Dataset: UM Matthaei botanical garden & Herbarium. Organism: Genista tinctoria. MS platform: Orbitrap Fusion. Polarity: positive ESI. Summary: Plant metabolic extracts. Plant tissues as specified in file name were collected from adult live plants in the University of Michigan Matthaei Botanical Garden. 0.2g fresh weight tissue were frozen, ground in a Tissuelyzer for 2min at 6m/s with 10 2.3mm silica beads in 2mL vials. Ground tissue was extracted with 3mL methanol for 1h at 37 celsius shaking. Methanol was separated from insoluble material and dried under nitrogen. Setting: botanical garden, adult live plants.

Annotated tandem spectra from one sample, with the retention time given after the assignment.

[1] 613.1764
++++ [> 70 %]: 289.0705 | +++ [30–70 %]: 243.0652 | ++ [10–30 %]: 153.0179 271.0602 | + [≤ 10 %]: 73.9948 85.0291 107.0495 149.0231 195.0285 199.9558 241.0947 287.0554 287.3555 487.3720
Ion formula C27H33O16+; adduct and structure open. tR 3.25 min.
Peaks:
107.0495 C7H7O+
149.0231 C8H5O3+
153.0179 C7H5O4+
195.0285 C9H7O5+
243.0652 C14H11O4+
271.0602 C15H11O5+
289.0705 C15H13O6+

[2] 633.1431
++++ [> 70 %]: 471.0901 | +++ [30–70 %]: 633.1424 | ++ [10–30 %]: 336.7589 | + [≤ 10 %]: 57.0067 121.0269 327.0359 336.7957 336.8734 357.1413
Ion formula C27H30NaO16+; adduct and structure open. tR 3.58 min.
Peaks:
121.0269 C5H6NaO2+
327.0359 C13H11O10+
471.0901 C21H20NaO11+
633.1424 C27H30NaO16+ precursor
Ranked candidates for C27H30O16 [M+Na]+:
kaempferol 3,7-di-O-glucoside, O=c1c(OC2OC(CO)C(O)C(O)C2O)c(-c2ccc(O)cc2)oc2cc(OC3OC(CO)C(O)C(O)C3O)cc(O)c12 0.08
Luteolin-7,3'-di-O-glucoside, O=c1cc(-c2ccc(O)c(OC3OC(CO)C(O)C(O)C3O)c2)oc2cc(OC3OC(CO)C(O)C(O)C3O)cc(O)c12 0.06
Kaempferol 3,4'-diglucoside, O=c1c(OC2OC(CO)C(O)C(O)C2O)c(-c2ccc(OC3OC(CO)C(O)C(O)C3O)cc2)oc2cc(O)cc(O)c12 0.04
something else 0.82

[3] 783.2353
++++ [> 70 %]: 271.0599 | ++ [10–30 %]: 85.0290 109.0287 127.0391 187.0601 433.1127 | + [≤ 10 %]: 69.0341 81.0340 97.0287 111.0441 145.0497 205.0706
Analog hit: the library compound | CC(=O)OCC1OC(Oc2c(-c3ccc(O)cc3)oc3cc(OC4OC(CO)C(O)C(O)C4O)cc(O)c3c2=O)C(OC2OC(C)C(O)C(O)C2O)C(O)C1O | [M+H]+ | delta -15.9949 | -O. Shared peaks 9, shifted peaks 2. So [M+H]+ of C35H42O20. The scaffold is a hypothesis. tR 4.36 min.
Peaks:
69.0341 C4H5O+
81.0340 C5H5O+
85.0290 C4H5O2+
97.0287 C5H5O2+
109.0287 C6H5O2+
111.0441 C6H7O2+
127.0391 C6H7O3+
145.0497 C6H9O4+
187.0601 C8H11O5+
205.0706 C8H13O6+
271.0599 C15H11O5+
433.1127 C21H21O10+

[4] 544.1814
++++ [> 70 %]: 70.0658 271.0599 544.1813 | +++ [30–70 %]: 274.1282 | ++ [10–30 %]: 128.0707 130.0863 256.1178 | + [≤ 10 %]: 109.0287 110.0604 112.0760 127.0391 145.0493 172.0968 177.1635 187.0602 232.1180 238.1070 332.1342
Ion formula C27H30NO11+; adduct and structure open. tR 4.48 min.
Peaks:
70.0658 C4H8N+
109.0287 C6H5O2+
112.0760 C6H10NO+
127.0391 C6H7O3+
128.0707 C6H10NO2+
130.0863 C6H12NO2+
187.0602 C8H11O5+
238.1070 C12H16NO4+
256.1178 C12H18NO5+
271.0599 C15H11O5+
274.1282 C12H20NO6+
544.1813 C27H30NO11+ precursor

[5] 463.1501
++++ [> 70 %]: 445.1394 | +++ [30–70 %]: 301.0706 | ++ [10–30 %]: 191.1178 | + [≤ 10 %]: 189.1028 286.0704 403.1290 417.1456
Tentative composition C25H23N2O7+. tR 4.43 min.
Peaks:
191.1178 C11H15N2O+
286.0704 C15H12NO5+
301.0706 C16H13O6+
417.1456 C24H21N2O5+
445.1394 C25H21N2O6+

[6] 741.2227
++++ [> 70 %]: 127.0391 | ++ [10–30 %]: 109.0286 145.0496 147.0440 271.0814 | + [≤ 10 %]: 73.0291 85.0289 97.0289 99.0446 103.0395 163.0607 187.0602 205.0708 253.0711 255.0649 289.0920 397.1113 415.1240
Ion formula C33H41O19+; adduct and structure open. tR 4.48 min.
Peaks:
85.0289 C4H5O2+
97.0289 C5H5O2+
103.0395 C4H7O3+
109.0286 C6H5O2+
127.0391 C6H7O3+
145.0496 C6H9O4+
147.0440 C9H7O2+
187.0602 C8H11O5+
253.0711 C12H13O6+
271.0814 C12H15O7+
289.0920 C12H17O8+
415.1240 C18H23O11+

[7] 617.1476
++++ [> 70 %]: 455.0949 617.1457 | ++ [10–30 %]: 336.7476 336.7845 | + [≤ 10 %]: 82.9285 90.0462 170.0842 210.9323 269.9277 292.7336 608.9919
Ion formula C27H30NaO15+; adduct and structure open. tR 3.69 min.
Peaks:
455.0949 C21H20NaO10+
617.1457 C27H30NaO15+ precursor
Ranked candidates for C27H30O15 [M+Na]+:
O=c1c(-c2ccc(OC3OC(CO)C(O)C(O)C3O)cc2)coc2cc(OC3OC(CO)C(O)C(O)C3O)cc(O)c12 0.11
O=c1cc(-c2ccc(OC3OC(CO)C(O)C(O)C3O)cc2)oc2cc(OC3OC(CO)C(O)C(O)C3O)cc(O)c12 0.03
O=c1c(-c2ccc(O)cc2)coc2cc(OC3OC(CO)C(O)C(O)C3O)cc(OC3OC(CO)C(O)C(O)C3O)c12 0.03
something else 0.83

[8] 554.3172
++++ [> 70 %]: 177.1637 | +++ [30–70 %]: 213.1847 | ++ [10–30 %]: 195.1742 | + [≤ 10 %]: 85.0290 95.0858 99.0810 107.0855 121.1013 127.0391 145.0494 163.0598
Likely formula C25H44O12 ([M+NH4]+, ion C25H48NO12+). tR 3.97 min.
Peaks:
85.0290 C4H5O2+
95.0858 C7H11+
121.1013 C9H13+
145.0494 C6H9O4+
177.1637 C13H21+
195.1742 C13H23O+
213.1847 C13H25O2+

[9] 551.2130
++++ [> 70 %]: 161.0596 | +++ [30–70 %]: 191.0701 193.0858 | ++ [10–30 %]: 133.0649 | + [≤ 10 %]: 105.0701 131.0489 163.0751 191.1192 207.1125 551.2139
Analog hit: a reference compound | COc1ccc(C(OC2OC(CO)C(O)C(O)C2O)C(CO)Oc2ccc(C=CCO)cc2OC)cc1O | [M+H-H2O]+ | delta +30.0106 | +CH2O. 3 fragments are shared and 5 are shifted. Ion formula C27H35O12+. The formula is firmer than the structure. tR 4.16 min.
Peaks:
105.0701 C8H9+
131.0489 C9H7O+
133.0649 C9H9O+
161.0596 C10H9O2+
163.0751 C10H11O2+
191.0701 C11H11O3+
193.0858 C11H13O3+
551.2139 C27H35O12+ precursor

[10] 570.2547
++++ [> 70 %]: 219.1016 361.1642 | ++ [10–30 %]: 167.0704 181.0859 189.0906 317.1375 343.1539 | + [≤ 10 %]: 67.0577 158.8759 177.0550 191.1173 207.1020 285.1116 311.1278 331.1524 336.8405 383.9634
Likely formula C27H36O12 ([M+NH4]+, ion C27H40NO12+). tR 4.46 min.
Peaks:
167.0704 C9H11O3+
181.0859 C10H13O3+
189.0906 C12H13O2+
207.1020 C12H15O3+
219.1016 C13H15O3+
285.1116 C17H17O4+
317.1375 C18H21O5+
343.1539 C20H23O5+
361.1642 C20H25O6+

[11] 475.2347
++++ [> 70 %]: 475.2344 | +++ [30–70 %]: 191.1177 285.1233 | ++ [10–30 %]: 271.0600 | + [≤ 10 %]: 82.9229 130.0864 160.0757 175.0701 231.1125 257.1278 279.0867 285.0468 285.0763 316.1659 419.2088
Likely formula C27H30N4O4 ([M+H]+, ion C27H31N4O4+). Class: Lupin alkaloids. tR 4.64 min.
Peaks:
160.0757 C10H10NO+
191.1177 C11H15N2O+
271.0600 C13H9N3O4+•
279.0867 C15H11N4O2+
285.0763 C17H9N4O+
285.1233 C16H17N2O3+
316.1659 C17H22N3O3+
475.2344 C27H31N4O4+ precursor
